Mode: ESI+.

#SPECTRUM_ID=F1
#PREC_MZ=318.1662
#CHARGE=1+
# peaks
70.0652[9] "C4H8N+";
84.0448[20] "C4H6NO+";
84.0812[18] "C5H10N+";
86.0967[100] "C5H12N+";
88.0396[7] "C3H6NO2+";
132.1029[25];
141.0667[46] "C6H9N2O2+ loss of C7H15NO4";
159.0775[10];
187.0721[8] "C7H11N2O4+ loss of C6H13NO2";
201.1249[12]
Likely formula C13H23N3O6 ([M+H]+, ion C13H24N3O6+). RT = 2.4 min.
Possible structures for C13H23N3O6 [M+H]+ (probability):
  16% Glu-Gly-Leu, CC(C)CC(NC(=O)CNC(=O)C(N)CCC(=O)O)C(=O)O
  8% Glu-Gly-Ile, CCC(C)C(NC(=O)CNC(=O)C(N)CCC(=O)O)C(=O)O
  76% none of these

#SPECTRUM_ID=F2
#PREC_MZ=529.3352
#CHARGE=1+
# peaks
84.0807[89] "C5H10N+";
126.0912[100] "C7H12NO+";
129.1022[19] "C6H13N2O+";
130.0863[15] "C6H12NO2+";
147.1128[27] "C6H15N2O2+";
171.1128[16] "C8H15N2O2+";
213.1235[96] "C10H17N2O3+";
317.2183[53] "C14H29N4O4+";
383.2288[21] "C18H31N4O5+ loss of C6H14N2O2";
529.3338[12] "C24H45N6O7+ precursor"
Likely formula C24H44N6O7 ([M+H]+, ion C24H45N6O7+). RT = 1.9 min

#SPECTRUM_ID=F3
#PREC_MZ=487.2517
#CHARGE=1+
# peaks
70.0650[29] "C4H8N+";
84.0806[100] "C5H10N+";
116.0707[17] "C5H10NO2+";
195.1133[19] "C10H15N2O2+";
213.0871[22] "C9H13N2O4+";
213.1240[80] "C10H17N2O3+";
214.0910[19];
246.1452[26] "C10H20N3O4+";
312.1565[50] "C16H24O6+•";
374.2036[17] "C15H28N5O6+ loss of C5H7NO2"
Likely formula C20H34N6O8 ([M+H]+, ion C20H35N6O8+). RT = 1.8 min

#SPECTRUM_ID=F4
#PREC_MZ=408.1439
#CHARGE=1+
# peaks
84.0444[86] "C4H6NO+";
104.0529[47] "C4H10NS+";
122.0601[20] "C7H8NO+";
130.0500[45] "C5H8NO3+";
133.0319[62] "C5H9O2S+";
148.0605[22];
150.0584[100] "C5H12NO2S+";
168.0658[35] "C8H10NO3+";
216.0693[26] "C9H14NO3S+ loss of C6H12N2O5";
241.0822[25]
Level 3: related to the [M+H]+ ion of gamma-Glutamylmethionine, CSCCC(NC(=O)CCC(N)C(=O)O)C(=O)O, with +C5H7NO3 (+129.0426 Da). Likely C15H25N3O8S, observed as [M+H]+. Reads as a glutamyl residue added. The link is tentative. RT = 2.0 min

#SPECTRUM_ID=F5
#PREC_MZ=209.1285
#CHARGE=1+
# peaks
70.0650[100] "C4H8N+ loss of C7H9NO2";
83.0602[17] "C4H7N2+ loss of C7H10O2";
84.0442[19] "C4H6NO+ loss of C7H11NO";
84.0807[31] "C5H10N+ loss of C6H7NO2";
95.0603[45] "C5H7N2+ loss of C6H10O2";
110.0711[14];
125.0709[46] "C6H9N2O+ loss of C5H8O";
144.0810[20] "C10H10N+ loss of CH7NO2";
146.0967[40] "C10H12N+ loss of CH5NO2";
209.1292[21] "C11H17N2O2+ precursor"
The ion is C11H17N2O2+. RT = 2.4 min

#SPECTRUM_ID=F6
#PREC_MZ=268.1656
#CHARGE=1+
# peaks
70.0651[29] "C4H8N+ loss of C9H14N2O3";
84.0808[25] "C5H10N+ loss of C8H12N2O3";
112.0757[8] "C6H10NO+ loss of C7H12N2O2";
125.0710[82] "C6H9N2O+ loss of C7H13NO2";
126.0913[8] "C7H12NO+ loss of C6H10N2O2";
136.0619[4];
181.1336[11] "C10H17N2O+ loss of C3H5NO2";
209.1284[100] "C11H17N2O2+ loss of C2H5NO";
226.1551[27] "C11H20N3O2+ loss of C2H2O";
268.1656[10] "C13H22N3O3+ precursor"
Likely formula C13H21N3O3 ([M+H]+, ion C13H22N3O3+). RT = 2.3 min.
Possible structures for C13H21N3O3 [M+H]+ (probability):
  21% CC(=O)NCCCCC1NC(=O)C2CCCN2C1=O (in silico)
  79% none of these

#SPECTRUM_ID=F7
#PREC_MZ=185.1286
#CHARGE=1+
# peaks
59.0601[43] "C2H7N2+ loss of C7H10O2";
72.0805[19] "C4H10N+ loss of C5H7NO2";
84.0805[33] "C5H10N+ loss of C4H7NO2";
86.0961[20] "C5H12N+ loss of C4H5NO2";
101.0707[23] "C4H9N2O+ loss of C5H8O";
108.0805[15] "C7H10N+ loss of C2H7NO2";
111.0802[23] "C7H11O+ loss of C2H6N2O";
125.1072[69] "C7H13N2+ loss of C2H4O2";
143.1179[31] "C7H15N2O+ loss of C2H2O";
167.1180[100] "C9H15N2O+ loss of H2O"
The ion is C9H17N2O2+. RT = 2.4 min

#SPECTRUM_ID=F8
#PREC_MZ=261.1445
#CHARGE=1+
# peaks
70.0649[24] "C4H8N+ loss of C7H13NO5";
84.0442[93] "C4H6NO+ loss of C7H15NO4";
86.0598[17] "C4H8NO+ loss of C7H13NO4";
86.0962[100] "C5H12N+ loss of C6H9NO5";
120.0807[54] "C8H10N+ loss of C3H11NO5";
129.0658[19] "C5H9N2O2+ loss of C6H12O3";
132.1018[21] "C6H14NO2+ loss of C5H7NO3";
136.0757[16] "C8H10NO+ loss of C3H11NO4";
197.1284[25] "C10H17N2O2+ loss of CH2O2 + H2O";
233.0927[13]
Likely formula C11H20N2O5 ([M+H]+, ion C11H21N2O5+). RT = 2.0 min.
Possible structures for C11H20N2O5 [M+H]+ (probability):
  28% Glu-Leu, CC(C)CC(NC(=O)C(N)CCC(=O)O)C(=O)O
  6% glutamylisoleucine, CCC(C)C(NC(=O)C(N)CCC(=O)O)C(=O)O
  66% none of these

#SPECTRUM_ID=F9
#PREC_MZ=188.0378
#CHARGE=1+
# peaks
53.0383[8] "C4H5+ loss of C3H5NO3S";
70.9947[7] "C3H3S+ loss of C4H7NO3";
80.0494[4] "C5H6N+ loss of C2H4O3S";
85.0103[22] "C4H5S+ loss of C3H5NO3";
100.0757[4] "C5H10NO+ loss of C2O2S";
112.0213[16] "C5H6NS+ loss of C2H4O3";
116.9632[4] "C3HO3S+ loss of C4H9N";
158.0271[4] "C6H8NO2S+ loss of CH2O";
170.0269[20] "C7H8NO2S+ loss of H2O";
188.0376[100] "C7H10NO3S+ precursor"
Likely formula C7H9NO3S ([M+H]+, ion C7H10NO3S+). RT = 1.8 min.
Possible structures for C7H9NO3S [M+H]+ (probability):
  19% 5-(2-hydroxyethyl)-4-methyl-1,3-thiazole-2-carboxylic acid, Cc1nc(C(=O)O)sc1CCO
  81% none of these

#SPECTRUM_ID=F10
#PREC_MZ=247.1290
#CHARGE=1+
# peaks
56.0493[26] "C3H6N+ loss of C7H13NO5";
69.0697[20] "C5H9+ loss of C5H10N2O5";
70.0649[11] "C4H8N+ loss of C6H11NO5";
86.0962[100] "C5H12N+ loss of C5H7NO5";
88.0391[46] "C3H6NO2+ loss of C7H13NO3";
98.0234[8] "C4H4NO2+ loss of C6H15NO3";
116.0706[18] "C5H10NO2+ loss of C5H9NO3";
132.1019[16] "C6H14NO2+ loss of C4H5NO3";
141.1023[15] "C7H13N2O+ loss of C3H6O4";
201.1235[9] "C9H17N2O3+ loss of CH2O2"
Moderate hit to aspartylleucine, CC(C)CC(NC(=O)C(N)CC(=O)O)C(=O)O; C10H18N2O5 as [M+H]+. The formula is firmer than the structure. RT = 2.0 min

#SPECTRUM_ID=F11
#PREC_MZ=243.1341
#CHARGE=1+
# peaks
56.0494[4];
84.0442[89] "C4H6NO+ loss of C7H13NO3";
84.0806[4];
86.0962[100] "C5H12N+ loss of C6H7NO4";
129.0658[3];
132.1019[20] "C6H14NO2+ loss of C5H5NO2";
197.1288[7] "C10H17N2O2+ loss of CH2O2"
The ion is C11H19N2O4+. Likely class: Carboxylic acids and derivatives. RT = 2.2 min

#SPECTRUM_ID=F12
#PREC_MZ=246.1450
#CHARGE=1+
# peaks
56.0497[100] "C3H6N+ loss of C7H14N2O4";
69.0701[45] "C5H9+ loss of C5H11N3O4";
84.0811[43] "C5H10N+ loss of C5H10N2O4";
85.0400[34] "C3H5N2O+ loss of C7H15NO3";
86.0968[63] "C5H12N+ loss of C5H8N2O4";
87.0557[69] "C3H7N2O+ loss of C7H13NO3";
110.0243[82] "C5H4NO2+ loss of C5H16N2O2";
113.1079[58] "C6H13N2+ loss of C4H7NO4";
141.1032[73];
166.0876[58]
Likely formula C10H19N3O4 ([M+H]+, ion C10H20N3O4+). RT = 2.0 min.
Possible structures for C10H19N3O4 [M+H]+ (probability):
  31% Asn-Leu, CC(C)CC(NC(=O)C(N)CC(N)=O)C(=O)O
  69% none of these

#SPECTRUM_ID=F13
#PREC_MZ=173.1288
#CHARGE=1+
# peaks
55.0541[24] "C4H7+ loss of C4H10N2O2";
70.0649[37] "C4H8N+ loss of C4H9NO2";
79.0540[11] "C6H7+ loss of C2H10N2O2";
81.0696[17] "C6H9+ loss of C2H8N2O2";
84.0805[40] "C5H10N+ loss of C3H7NO2";
96.0805[31] "C6H10N+ loss of C2H7NO2";
113.1071[25] "C6H13N2+ loss of C2H4O2";
114.0912[56] "C6H12NO+ loss of C2H5NO";
131.1177[100] "C6H15N2O+ loss of C2H2O";
173.1286[18] "C8H17N2O2+ precursor"
Likely formula C8H16N2O2 ([M+H]+, ion C8H17N2O2+). RT = 1.9 min

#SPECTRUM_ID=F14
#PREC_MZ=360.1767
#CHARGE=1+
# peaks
84.0442[10] "C4H6NO+";
84.0806[78] "C5H10N+";
102.0547[3];
126.0911[100] "C7H12NO+";
130.0498[24] "C5H8NO3+";
189.1233[24] "C8H17N2O3+ loss of C7H9NO4";
255.1338[13] "C12H19N2O4+ loss of C3H7NO3";
300.1553[4]
Likely formula C15H25N3O7 ([M+H]+, ion C15H26N3O7+). RT = 1.8 min.
Possible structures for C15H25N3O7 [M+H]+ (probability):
  16% CC(=O)NCCCCC(NC(=O)CCC(NC(C)=O)C(=O)O)C(=O)O (in silico)
  3% CC(=O)NC(CCCCNC(=O)CCC(NC(C)=O)C(=O)O)C(=O)O (in silico)
  81% none of these

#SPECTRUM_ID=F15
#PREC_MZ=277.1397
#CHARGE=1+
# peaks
56.0494[32] "C3H6N+";
58.0650[76] "C3H8N+";
70.0286[41] "C3H4NO+";
74.0235[28] "C2H4NO2+";
98.0600[63] "C5H8NO+ loss of C6H13NO5";
102.0549[50] "C4H8NO2+ loss of C7H13NO4";
116.1070[32] "C6H14NO+ loss of C5H7NO5";
144.0658[100] "C6H10NO3+ loss of C5H11NO3";
162.1128[57] "C7H16NO3+ loss of C4H5NO3";
171.0768[64] "C7H11N2O3+ loss of C4H10O3"
Likely formula C11H20N2O6 ([M+H]+, ion C11H21N2O6+). RT = 2.2 min

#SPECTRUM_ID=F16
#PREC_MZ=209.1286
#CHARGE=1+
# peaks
69.0697[20] "C5H9+ loss of C6H8N2O2";
70.0649[45] "C4H8N+ loss of C7H9NO2";
73.0395[20] "C2H5N2O+ loss of C9H12O";
84.0807[9] "C5H10N+ loss of C6H7NO2";
85.0395[100] "C3H5N2O+ loss of C8H12O";
86.0963[31] "C5H12N+ loss of C6H5NO2";
96.0806[34] "C6H10N+ loss of C5H7NO2";
98.0599[10] "C5H8NO+ loss of C6H9NO";
113.1073[59] "C6H13N2+ loss of C5H4O2";
141.1023[50] "C7H13N2O+ loss of C4H4O"
The ion is C11H17N2O2+. RT = 2.2 min

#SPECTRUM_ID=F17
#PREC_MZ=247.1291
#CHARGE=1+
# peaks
55.0545[5] "C4H7+ loss of C6H12N2O5";
70.0290[31] "C3H4NO+ loss of C7H15NO4";
72.0811[7] "C4H10N+ loss of C6H9NO5";
74.0239[22] "C2H4NO2+ loss of C8H15NO3";
86.0968[100] "C5H12N+ loss of C5H7NO5";
87.0556[5] "C3H7N2O+ loss of C7H12O4";
120.0814[10] "C8H10N+ loss of C2H9NO5";
132.1027[12] "C6H14NO2+ loss of C4H5NO3";
157.1345[6];
201.1245[8]
Likely formula C10H18N2O5 ([M+H]+, ion C10H19N2O5+). RT = 2.5 min.
Possible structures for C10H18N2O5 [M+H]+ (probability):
  43% beta-Aspartylleucine, CC(C)CC(NC(=O)CC(N)C(=O)O)C(=O)O
  3% Asp-Ile, CCC(C)C(NC(=O)C(N)CC(=O)O)C(=O)O
  54% none of these

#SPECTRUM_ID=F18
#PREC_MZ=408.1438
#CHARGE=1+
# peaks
74.0599[49] "C3H8NO+";
84.0443[39] "C4H6NO+";
102.0549[85] "C4H8NO2+";
104.0527[68] "C4H10NS+";
120.0656[100] "C4H10NO3+";
140.0708[55] "C7H10NO2+";
186.0765[99] "C8H12NO4+";
231.0985[36];
232.0821[51] "C9H14NO6+ loss of C6H12N2O2S";
271.0756[42] "C11H15N2O4S+ loss of C4H11NO4"
Likely formula C15H25N3O8S ([M+H]+, ion C15H26N3O8S+). RT = 2.3 min.
Possible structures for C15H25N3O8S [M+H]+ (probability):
  11% CSCCC(NC=O)C(=O)NC(CCC(=O)NC(C(=O)O)C(C)O)C(=O)O (in silico)
  89% none of these

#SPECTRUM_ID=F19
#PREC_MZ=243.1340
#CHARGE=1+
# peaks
69.0696[14] "C5H9+ loss of C6H10N2O4";
70.0649[16] "C4H8N+ loss of C7H11NO4";
83.0602[22] "C4H7N2+ loss of C7H12O4";
84.0442[84] "C4H6NO+ loss of C7H13NO3";
84.0805[24] "C5H10N+ loss of C6H9NO4";
86.0962[100] "C5H12N+ loss of C6H7NO4";
95.0603[13] "C5H7N2+ loss of C6H12O4";
129.0659[13] "C5H9N2O2+ loss of C6H10O2";
151.0948[13];
197.1292[24] "C10H17N2O2+ loss of CH2O2"
Likely formula C11H18N2O4 ([M+H]+, ion C11H19N2O4+). RT = 1.9 min

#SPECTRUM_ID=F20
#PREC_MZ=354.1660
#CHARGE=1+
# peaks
84.0807[7] "C5H10N+";
135.0917[14] "C8H11N2+";
147.0917[38] "C9H11N2+";
161.1073[19] "C10H13N2+ loss of C6H11NO6";
177.1024[12] "C10H13N2O+ loss of C6H11NO5";
189.1023[96] "C11H13N2O+ loss of C5H11NO5";
207.1130[97] "C11H15N2O2+ loss of C5H9NO4";
225.1237[100] "C11H17N2O3+ loss of C5H7NO3";
308.1239[7] "C14H18N3O5+ loss of C2H6O";
354.1661[31] "C16H24N3O6+ precursor"
Tentative composition C16H24N3O6+. This ion alone may not settle the call. RT = 2.1 min

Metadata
Source: Amycolatopsis japonicum
Mass spectrometer: Orbitrap ID-X
Preparation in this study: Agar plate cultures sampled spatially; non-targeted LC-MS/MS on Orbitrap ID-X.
Setting: agar plate
Genotype: EDDS gene deletion mutant
Study: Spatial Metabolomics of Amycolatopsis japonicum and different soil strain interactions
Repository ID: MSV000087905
